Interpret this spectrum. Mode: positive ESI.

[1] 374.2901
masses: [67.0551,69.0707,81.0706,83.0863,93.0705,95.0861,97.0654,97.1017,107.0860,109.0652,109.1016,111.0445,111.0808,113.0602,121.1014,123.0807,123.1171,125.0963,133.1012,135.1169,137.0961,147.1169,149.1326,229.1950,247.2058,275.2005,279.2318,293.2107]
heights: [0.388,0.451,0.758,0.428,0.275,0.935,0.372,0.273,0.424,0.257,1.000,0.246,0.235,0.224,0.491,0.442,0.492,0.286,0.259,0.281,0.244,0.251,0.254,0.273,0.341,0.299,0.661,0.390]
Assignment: Formula C20H39NO5 ([M+H]+), rings plus double bonds: 2. No structure assigned. Retention time: 12.4 min.
Assigned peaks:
67.0551 = C5H7+
69.0707 = C5H9+
81.0706 = C6H9+
83.0863 = C6H11+
93.0705 = C7H9+
95.0861 = C7H11+
97.0654 = C6H9O+
97.1017 = C7H13+
107.0860 = C8H11+
109.0652 = C7H9O+
109.1016 = C8H13+
111.0445 = C6H7O2+
111.0808 = C7H11O+
113.0602 = C6H9O2+
123.1171 = C9H15+
125.0963 = C8H13O+
135.1169 = C10H15+
137.0961 = C9H13O+
147.1169 = C11H15+
149.1326 = C11H17+

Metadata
Source given for the study: environmental samples
Sample: method: laboratory 12; material: algae extract 45% in marine DOM; extract: PPL solid-phase extraction
Project: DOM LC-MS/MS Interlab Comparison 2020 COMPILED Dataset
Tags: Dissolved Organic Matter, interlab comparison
